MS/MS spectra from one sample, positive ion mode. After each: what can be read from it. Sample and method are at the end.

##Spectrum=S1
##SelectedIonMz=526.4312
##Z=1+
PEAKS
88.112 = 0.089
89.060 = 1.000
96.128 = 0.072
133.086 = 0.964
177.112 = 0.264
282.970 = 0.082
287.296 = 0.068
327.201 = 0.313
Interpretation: Ion C27H60NO8+, likely [M+NH4]+ of C27H56O8; structure open. Class: Organooxygen compounds. Retention 1287 s. Energy setting: 30.
Assigned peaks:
  327.201: C14H31O8+
Candidates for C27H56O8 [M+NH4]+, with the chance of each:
  CCCCCCCCCCCCCOCCOCCOCCOCCOCCOCCOCCO: 0.19
  CCCCCCCCCCCC(C)OCCOCCOCCOCCOCCOCCOCCO (in silico): 0.10
  none of these: 0.71

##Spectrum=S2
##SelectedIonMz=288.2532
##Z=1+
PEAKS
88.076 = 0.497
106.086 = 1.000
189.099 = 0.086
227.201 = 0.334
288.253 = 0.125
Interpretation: Lauryl diethanolamide, CCCCCCCCCCCC(=O)N(CCO)CCO or a close isomer (C16H33NO3, [M+H]+). Class: Fatty Acyls. Retention 1287 s. Energy setting: 30.
Assigned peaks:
  288.253: C16H34NO3+ precursor
  106.086: C4H12NO2+
  88.076: C4H10NO+
Candidates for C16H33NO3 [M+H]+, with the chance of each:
  Lauryl diethanolamide, CCCCCCCCCCCC(=O)N(CCO)CCO: 0.16
  none of these: 0.84

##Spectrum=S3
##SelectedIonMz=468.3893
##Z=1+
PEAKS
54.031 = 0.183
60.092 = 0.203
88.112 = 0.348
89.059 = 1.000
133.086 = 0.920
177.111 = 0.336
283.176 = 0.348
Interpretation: Ion formula C24H54NO7+; adduct and structure open. Class: Organooxygen compounds. Retention 1288 s. Energy setting: 30.

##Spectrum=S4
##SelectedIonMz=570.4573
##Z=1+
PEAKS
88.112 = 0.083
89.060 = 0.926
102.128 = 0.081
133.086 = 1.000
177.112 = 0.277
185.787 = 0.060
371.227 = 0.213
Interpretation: Ion C29H64NO9+, likely [M+NH4]+ of C29H60O9; structure open. Class: Organooxygen compounds. Retention 1289 s. Energy setting: 30.
Assigned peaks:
  371.227: C16H35O9+
  177.112: C8H17O4+
  133.086: C6H13O3+
  89.060: C4H9O2+
Candidates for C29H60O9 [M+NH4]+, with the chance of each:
  CCCCCCCCCCCC(C)OCCOCCOCCOCCOCCOCCOCCOCCO: 0.26
  CCCCCCCCCCCCCOCCOCCOCCOCCOCCOCCOCCOCCO: 0.14
  CCCCCCCCCCC(CC)OCCOCCOCCOCCOCCOCCOCCOCCO (in silico): 0.04
  CCCCCCC(CCCCCC)OCCOCCOCCOCCOCCOCCOCCOCCO (in silico): 0.03
  none of these: 0.53

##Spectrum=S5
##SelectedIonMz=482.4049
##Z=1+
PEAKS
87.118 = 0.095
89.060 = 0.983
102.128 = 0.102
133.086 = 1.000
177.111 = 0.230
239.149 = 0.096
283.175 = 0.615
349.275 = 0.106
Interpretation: Ion C25H56NO7+, likely [M+NH4]+ of C25H52O7; structure open. Class: Organooxygen compounds. Retention 1289 s. Energy setting: 30.
Assigned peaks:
  283.175: C12H27O7+
  239.149: C10H23O6+
Candidates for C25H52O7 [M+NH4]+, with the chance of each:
  CCCCCCCCCCCCCOCCOCCOCCOCCOCCOCCO: 0.28
  CCCCCCCCCCCC(C)OCCOCCOCCOCCOCCOCCO (in silico): 0.06
  none of these: 0.66

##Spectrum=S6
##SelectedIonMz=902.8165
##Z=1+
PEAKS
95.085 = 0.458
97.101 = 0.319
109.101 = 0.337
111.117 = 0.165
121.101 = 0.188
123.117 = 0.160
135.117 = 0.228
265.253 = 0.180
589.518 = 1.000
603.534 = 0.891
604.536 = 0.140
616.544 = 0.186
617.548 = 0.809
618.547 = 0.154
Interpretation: Best ion formula, uncertain: C57H108NO6+. Retention 1289 s. Energy setting: 30.
Assigned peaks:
  617.548: C40H73O4+
  603.534: C39H71O4+
  589.518: C38H69O4+
  265.253: C18H33O+
  135.117: C10H15+
  123.117: C9H15+
  121.101: C9H13+
  111.117: C8H15+
  109.101: C8H13+
  97.101: C7H13+
  95.085: C7H11+

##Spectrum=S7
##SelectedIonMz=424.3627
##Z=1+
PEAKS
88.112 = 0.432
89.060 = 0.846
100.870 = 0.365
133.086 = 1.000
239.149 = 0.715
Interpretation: Ion formula C22H50NO6+; adduct and structure open. Class: Organooxygen compounds. Retention 1289 s. Energy setting: 30.
Assigned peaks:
  239.149: C10H23O6+

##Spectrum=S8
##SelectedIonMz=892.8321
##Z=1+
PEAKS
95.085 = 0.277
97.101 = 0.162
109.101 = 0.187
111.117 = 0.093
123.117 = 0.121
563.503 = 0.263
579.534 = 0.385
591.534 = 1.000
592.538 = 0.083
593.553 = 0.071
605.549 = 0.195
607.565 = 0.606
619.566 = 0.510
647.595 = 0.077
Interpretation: triacylglycerol; TG 53:1; C56H106O6; [M+NH4]+. Retention 1290 s. Energy setting: 30.
Assigned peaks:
  647.595: C42H79O4+
  619.566: C40H75O4+
  607.565: C39H75O4+
  605.549: C39H73O4+
  591.534: C38H71O4+
  579.534: C37H71O4+
  563.503: C36H67O4+
  123.117: C9H15+
  111.117: C8H15+
  109.101: C8H13+
  97.101: C7H13+
  95.085: C7H11+

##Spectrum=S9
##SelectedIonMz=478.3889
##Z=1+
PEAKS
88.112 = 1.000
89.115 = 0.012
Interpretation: Ion formula C29H52NO4+; adduct and structure open. Class: Steroids and steroid derivatives. Retention 1290 s. Energy setting: 30.
Assigned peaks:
  88.112: C5H14N+

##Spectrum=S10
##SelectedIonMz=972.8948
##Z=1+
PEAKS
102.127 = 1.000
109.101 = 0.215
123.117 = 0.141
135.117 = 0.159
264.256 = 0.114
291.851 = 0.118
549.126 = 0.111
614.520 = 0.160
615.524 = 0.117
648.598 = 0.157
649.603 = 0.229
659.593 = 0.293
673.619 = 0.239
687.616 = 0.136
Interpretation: Ion formula C62H118NO6+; adduct and structure open. Class: Glycerolipids. Retention 1290 s. Energy setting: 30.
Assigned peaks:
  687.616: C44H81NO4+•
  135.117: C10H15+
  123.117: C9H15+
  109.101: C8H13+

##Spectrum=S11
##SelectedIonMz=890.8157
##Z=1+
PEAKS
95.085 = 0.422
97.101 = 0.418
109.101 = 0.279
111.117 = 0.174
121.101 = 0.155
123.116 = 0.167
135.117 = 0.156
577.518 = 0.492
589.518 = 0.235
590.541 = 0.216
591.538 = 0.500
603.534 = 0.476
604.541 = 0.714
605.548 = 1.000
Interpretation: Best ion formula, uncertain: C56H108NO6+. Retention 1291 s. Energy setting: 30.
Assigned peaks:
  605.548: C39H73O4+
  604.541: C39H72O4+•
  603.534: C39H71O4+
  589.518: C38H69O4+
  577.518: C37H69O4+
  135.117: C10H15+
  123.116: C9H15+
  121.101: C9H13+
  111.117: C8H15+
  109.101: C8H13+
  97.101: C7H13+
  95.085: C7H11+

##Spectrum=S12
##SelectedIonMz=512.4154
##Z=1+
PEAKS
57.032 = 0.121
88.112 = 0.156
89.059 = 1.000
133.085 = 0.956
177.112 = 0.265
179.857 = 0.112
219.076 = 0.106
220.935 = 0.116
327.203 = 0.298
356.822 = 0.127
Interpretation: Ion C26H58NO8+, likely [M+NH4]+ of C26H54O8; structure open. Class: Organooxygen compounds. Retention 1291 s. Energy setting: 30.
Assigned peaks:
  177.112: C8H17O4+
  133.085: C6H13O3+
  89.059: C4H9O2+
Candidates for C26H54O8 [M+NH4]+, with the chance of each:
  Dodecylheptaglycol, CCCCCCCCCCCCOCCOCCOCCOCCOCCOCCOCCO: 0.30
  CCCCCCCCCCC(C)OCCOCCOCCOCCOCCOCCOCCO (in silico): 0.05
  none of these: 0.65

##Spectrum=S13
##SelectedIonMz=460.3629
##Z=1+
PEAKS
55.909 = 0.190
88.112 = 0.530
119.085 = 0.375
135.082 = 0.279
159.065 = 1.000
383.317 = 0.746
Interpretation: Ion formula C25H50NO6+; adduct and structure open. Class: Glycerolipids. Retention 1291 s. Energy setting: 30.
Assigned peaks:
  159.065: C7H11O4+
  119.085: C9H11+

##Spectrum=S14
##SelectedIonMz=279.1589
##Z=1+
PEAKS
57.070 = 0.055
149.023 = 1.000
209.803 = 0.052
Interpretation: Ion formula C16H23O4+; adduct and structure open. Class: Benzene and substituted derivatives. Retention 1292 s. Energy setting: 30.
Assigned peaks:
  149.023: C8H5O3+
  57.070: C4H9+
Candidates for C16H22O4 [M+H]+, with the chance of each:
  Dibutyl phthalate, CCCCOC(=O)c1ccccc1C(=O)OCCCC: 0.32
  Diisobutyl phthalate, CC(C)COC(=O)c1ccccc1C(=O)OCC(C)C: 0.09
  Octyl hydrogen phthalate, CCCCCCCCOC(=O)c1ccccc1C(=O)O: 0.06
  none of these: 0.53

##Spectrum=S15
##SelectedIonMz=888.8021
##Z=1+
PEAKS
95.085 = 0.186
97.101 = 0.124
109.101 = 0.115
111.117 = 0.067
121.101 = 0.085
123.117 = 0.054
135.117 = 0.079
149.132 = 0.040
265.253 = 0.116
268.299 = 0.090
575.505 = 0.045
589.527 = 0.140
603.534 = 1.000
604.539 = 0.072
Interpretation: Level 3: C56H102O6 | [M+NH4]+ | TG 53:3 or isomer. Only the total of carbons and double bonds is known. Compound class: triacylglycerol. Retention 1292 s. Energy setting: 30.
Assigned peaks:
  603.534: C39H71O4+
  265.253: C18H33O+
  149.132: C11H17+
  135.117: C10H15+
  123.117: C9H15+
  121.101: C9H13+
  111.117: C8H15+
  109.101: C8H13+
  97.101: C7H13+
  95.085: C7H11+

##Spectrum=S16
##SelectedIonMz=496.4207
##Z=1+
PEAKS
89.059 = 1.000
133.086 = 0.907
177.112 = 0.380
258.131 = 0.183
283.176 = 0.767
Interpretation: Ion C26H58NO7+, likely [M+NH4]+ of C26H54O7; structure open. Class: Organooxygen compounds. Retention 1292 s. Energy setting: 30.
Candidates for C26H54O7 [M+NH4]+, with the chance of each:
  3,6,9,12,15,18-Hexaoxadotriacontan-1-ol, CCCCCCCCCCCCCCOCCOCCOCCOCCOCCOCCO: 0.30
  CCCCCCCCCCCCC(C)OCCOCCOCCOCCOCCOCCO (in silico): 0.07
  none of these: 0.63

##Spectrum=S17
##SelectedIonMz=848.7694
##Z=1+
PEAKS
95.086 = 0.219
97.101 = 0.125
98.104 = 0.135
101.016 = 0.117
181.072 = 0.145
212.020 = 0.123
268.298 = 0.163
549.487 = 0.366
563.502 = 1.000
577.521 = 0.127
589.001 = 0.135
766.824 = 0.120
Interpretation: Ion C53H102NO6+, likely [M+NH4]+ of C53H98O6; structure open. Class: Glycerolipids. Retention 1293 s. Energy setting: 30.
Assigned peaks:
  563.502: C36H67O4+
  549.487: C35H65O4+
  181.072: C9H11NO3+•
  97.101: C7H13+
  95.086: C7H11+

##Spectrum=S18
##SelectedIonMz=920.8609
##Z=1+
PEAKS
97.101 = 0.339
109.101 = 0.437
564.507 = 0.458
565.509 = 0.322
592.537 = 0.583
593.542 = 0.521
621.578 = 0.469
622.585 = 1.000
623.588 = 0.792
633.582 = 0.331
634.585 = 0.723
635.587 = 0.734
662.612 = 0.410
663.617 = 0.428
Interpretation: Level 3: TG 55:1 | C58H110O6 | [M+NH4]+. Retention 1293 s. Energy setting: 30.
Assigned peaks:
  633.582: C41H77O4+
  109.101: C8H13+
  97.101: C7H13+

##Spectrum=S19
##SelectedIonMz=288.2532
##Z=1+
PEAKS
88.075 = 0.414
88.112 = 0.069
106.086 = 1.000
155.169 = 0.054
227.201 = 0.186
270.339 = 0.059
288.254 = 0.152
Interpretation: Lauryl diethanolamide, CCCCCCCCCCCC(=O)N(CCO)CCO or a close isomer (C16H33NO3, [M+H]+). Class: Fatty Acyls. Retention 1293 s. Energy setting: 30.
Assigned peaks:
  288.254: C16H34NO3+ precursor
  227.201: C14H27O2+
  106.086: C4H12NO2+
  88.112: C5H14N+
  88.075: C4H10NO+
Candidates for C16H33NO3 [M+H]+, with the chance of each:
  Lauryl diethanolamide, CCCCCCCCCCCC(=O)N(CCO)CCO: 0.16
  none of these: 0.84

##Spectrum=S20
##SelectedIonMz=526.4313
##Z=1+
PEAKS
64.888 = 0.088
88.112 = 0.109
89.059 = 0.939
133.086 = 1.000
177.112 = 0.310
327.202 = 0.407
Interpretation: Ion C27H60NO8+, likely [M+NH4]+ of C27H56O8; structure open. Class: Organooxygen compounds. Retention 1293 s. Energy setting: 30.
Candidates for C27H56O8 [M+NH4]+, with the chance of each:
  CCCCCCCCCCCCCOCCOCCOCCOCCOCCOCCOCCO: 0.19
  CCCCCCCCCCCC(C)OCCOCCOCCOCCOCCOCCOCCO (in silico): 0.10
  none of these: 0.71

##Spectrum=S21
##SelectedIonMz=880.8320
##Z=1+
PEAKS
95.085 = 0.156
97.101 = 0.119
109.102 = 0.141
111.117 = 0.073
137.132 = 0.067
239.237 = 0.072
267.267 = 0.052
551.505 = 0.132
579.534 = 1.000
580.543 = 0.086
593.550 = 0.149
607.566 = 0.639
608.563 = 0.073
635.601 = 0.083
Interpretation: [M+NH4]+ of TG 52:0, C55H106O6 (rule-based lipid annotation). Only the total of carbons and double bonds is known. Retention 1295 s. Energy setting: 30.
Assigned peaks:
  607.566: C39H75O4+
  593.550: C38H73O4+
  579.534: C37H71O4+
  137.132: C10H17+
  111.117: C8H15+
  109.102: C8H13+
  97.101: C7H13+
  95.085: C7H11+

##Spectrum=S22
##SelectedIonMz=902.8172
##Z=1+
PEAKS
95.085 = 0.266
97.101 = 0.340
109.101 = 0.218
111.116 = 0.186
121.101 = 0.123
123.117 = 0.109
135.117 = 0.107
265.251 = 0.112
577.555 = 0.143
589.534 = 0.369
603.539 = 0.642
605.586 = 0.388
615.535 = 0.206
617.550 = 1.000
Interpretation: Ion C57H108NO6+, likely [M+NH4]+ of C57H104O6; structure open. Class: Glycerolipids. Retention 1295 s. Energy setting: 30.
Assigned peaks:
  617.550: C40H73O4+
  615.535: C40H71O4+
  605.586: C40H77O3+
  577.555: C38H73O3+
  265.251: C18H33O+
  135.117: C10H15+
  123.117: C9H15+
  121.101: C9H13+
  111.116: C8H15+
  109.101: C8H13+
  97.101: C7H13+
  95.085: C7H11+

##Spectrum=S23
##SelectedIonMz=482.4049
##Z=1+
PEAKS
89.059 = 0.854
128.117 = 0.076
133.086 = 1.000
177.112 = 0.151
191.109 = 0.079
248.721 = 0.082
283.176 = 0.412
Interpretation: Ion C25H56NO7+, likely [M+NH4]+ of C25H52O7; structure open. Class: Organooxygen compounds. Retention 1295 s. Energy setting: 30.
Candidates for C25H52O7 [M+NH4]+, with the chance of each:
  CCCCCCCCCCCCCOCCOCCOCCOCCOCCOCCO: 0.28
  CCCCCCCCCCCC(C)OCCOCCOCCOCCOCCOCCO (in silico): 0.06
  none of these: 0.66

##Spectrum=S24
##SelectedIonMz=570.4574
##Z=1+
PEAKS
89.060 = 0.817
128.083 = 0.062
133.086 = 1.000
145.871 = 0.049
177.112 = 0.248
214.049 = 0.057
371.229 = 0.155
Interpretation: Ion C29H64NO9+, likely [M+NH4]+ of C29H60O9; structure open. Class: Organooxygen compounds. Retention 1295 s. Energy setting: 30.
Assigned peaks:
  177.112: C8H17O4+
  133.086: C6H13O3+
  89.060: C4H9O2+
Candidates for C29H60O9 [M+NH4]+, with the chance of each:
  CCCCCCCCCCCC(C)OCCOCCOCCOCCOCCOCCOCCOCCO: 0.26
  CCCCCCCCCCCCCOCCOCCOCCOCCOCCOCCOCCOCCO: 0.14
  CCCCCCCCCCC(CC)OCCOCCOCCOCCOCCOCCOCCOCCO (in silico): 0.04
  CCCCCCC(CCCCCC)OCCOCCOCCOCCOCCOCCOCCOCCO (in silico): 0.03
  none of these: 0.53

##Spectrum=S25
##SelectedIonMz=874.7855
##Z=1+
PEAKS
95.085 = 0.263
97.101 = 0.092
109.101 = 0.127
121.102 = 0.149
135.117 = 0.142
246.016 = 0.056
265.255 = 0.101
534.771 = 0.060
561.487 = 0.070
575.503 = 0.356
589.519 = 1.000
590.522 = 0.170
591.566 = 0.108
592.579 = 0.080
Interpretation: Best ion formula, uncertain: C55H104NO6+. Retention 1295 s. Energy setting: 30.
Assigned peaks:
  589.519: C38H69O4+
  575.503: C37H67O4+
  561.487: C36H65O4+
  135.117: C10H15+
  121.102: C9H13+
  109.101: C8H13+
  97.101: C7H13+
  95.085: C7H11+

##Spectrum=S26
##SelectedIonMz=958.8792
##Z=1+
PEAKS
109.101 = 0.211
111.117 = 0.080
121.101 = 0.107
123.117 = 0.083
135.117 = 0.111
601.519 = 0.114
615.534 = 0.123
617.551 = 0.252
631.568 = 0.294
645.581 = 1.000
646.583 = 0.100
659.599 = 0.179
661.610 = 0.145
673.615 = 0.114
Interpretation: [M+NH4]+ of TG 58:3, C61H112O6 (rule-based lipid annotation). Sum composition; the individual chains are not resolved. Retention 1296 s. Energy setting: 30.
Assigned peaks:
  661.610: C43H81O4+
  645.581: C42H77O4+
  617.551: C40H73O4+
  615.534: C40H71O4+
  601.519: C39H69O4+
  135.117: C10H15+
  123.117: C9H15+
  121.101: C9H13+
  111.117: C8H15+
  109.101: C8H13+

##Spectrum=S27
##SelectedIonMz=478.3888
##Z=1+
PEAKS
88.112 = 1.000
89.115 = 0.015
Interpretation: Ion formula C29H52NO4+; adduct and structure open. Class: Steroids and steroid derivatives. Retention 1296 s. Energy setting: 30.
Assigned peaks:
  88.112: C5H14N+

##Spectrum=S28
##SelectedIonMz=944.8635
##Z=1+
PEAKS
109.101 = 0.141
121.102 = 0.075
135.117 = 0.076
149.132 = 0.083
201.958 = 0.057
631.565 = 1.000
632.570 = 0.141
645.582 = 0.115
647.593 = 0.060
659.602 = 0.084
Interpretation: [M+NH4]+ of TG 57:3, C60H110O6 (rule-based lipid annotation). Retention 1296 s. Energy setting: 30.
Assigned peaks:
  645.582: C42H77O4+
  631.565: C41H75O4+
  149.132: C11H17+
  135.117: C10H15+
  121.102: C9H13+
  109.101: C8H13+

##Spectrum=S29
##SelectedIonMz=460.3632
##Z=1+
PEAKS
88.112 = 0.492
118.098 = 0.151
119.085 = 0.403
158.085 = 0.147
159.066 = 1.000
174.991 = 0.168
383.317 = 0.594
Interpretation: Ion formula C25H50NO6+; adduct and structure open. Retention 1297 s. Energy setting: 30.
Assigned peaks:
  159.066: C7H11O4+
  119.085: C9H11+

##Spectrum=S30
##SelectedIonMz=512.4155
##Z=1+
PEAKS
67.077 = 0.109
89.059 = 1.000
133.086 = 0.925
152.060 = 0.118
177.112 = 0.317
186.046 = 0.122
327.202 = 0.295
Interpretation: Ion C26H58NO8+, likely [M+NH4]+ of C26H54O8; structure open. Class: Organooxygen compounds. Retention 1297 s. Energy setting: 30.
Assigned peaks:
  177.112: C8H17O4+
  133.086: C6H13O3+
  89.059: C4H9O2+
Candidates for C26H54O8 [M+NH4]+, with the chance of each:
  Dodecylheptaglycol, CCCCCCCCCCCCOCCOCCOCCOCCOCCOCCOCCO: 0.30
  CCCCCCCCCCC(C)OCCOCCOCCOCCOCCOCCOCCO (in silico): 0.05
  none of these: 0.65

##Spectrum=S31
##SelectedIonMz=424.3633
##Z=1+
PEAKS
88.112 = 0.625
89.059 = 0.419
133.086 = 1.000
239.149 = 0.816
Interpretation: Ion formula C22H50NO6+; adduct and structure open. Class: Organooxygen compounds. Retention 1297 s. Energy setting: 30.
Assigned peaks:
  239.149: C10H23O6+

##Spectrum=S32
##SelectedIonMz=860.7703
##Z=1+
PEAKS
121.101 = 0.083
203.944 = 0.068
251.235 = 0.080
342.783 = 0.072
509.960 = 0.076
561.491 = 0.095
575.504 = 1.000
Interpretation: [M+NH4]+ of TG 51:3, C54H98O6 (rule-based lipid annotation). Retention 1297 s. Energy setting: 30.
Assigned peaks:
  575.504: C37H67O4+
  121.101: C9H13+

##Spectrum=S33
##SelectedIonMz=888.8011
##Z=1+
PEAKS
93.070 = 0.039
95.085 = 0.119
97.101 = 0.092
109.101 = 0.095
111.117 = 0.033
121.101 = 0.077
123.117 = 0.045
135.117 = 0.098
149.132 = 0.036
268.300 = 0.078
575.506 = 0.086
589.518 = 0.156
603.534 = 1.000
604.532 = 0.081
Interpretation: [M+NH4]+ of C56H102O6. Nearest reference: TG 53:3; the fit is partial. (triacylglycerol). Retention 1298 s. Energy setting: 30.
Assigned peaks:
  603.534: C39H71O4+
  589.518: C38H69O4+
  149.132: C11H17+
  135.117: C10H15+
  123.117: C9H15+
  121.101: C9H13+
  111.117: C8H15+
  109.101: C8H13+
  97.101: C7H13+
  95.085: C7H11+
  93.070: C7H9+

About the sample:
Species: Caenorhabditis elegans
MS platform: Thermo Orbitrap ID-X Tribrid
Time: day 1 adult
Method: positive mode lipidomics, C18
Medium: NGM plates with OP50, 51 mM NaCl
Genotype: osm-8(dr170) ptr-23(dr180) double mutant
Material: whole worms (day 1 adults)
Sample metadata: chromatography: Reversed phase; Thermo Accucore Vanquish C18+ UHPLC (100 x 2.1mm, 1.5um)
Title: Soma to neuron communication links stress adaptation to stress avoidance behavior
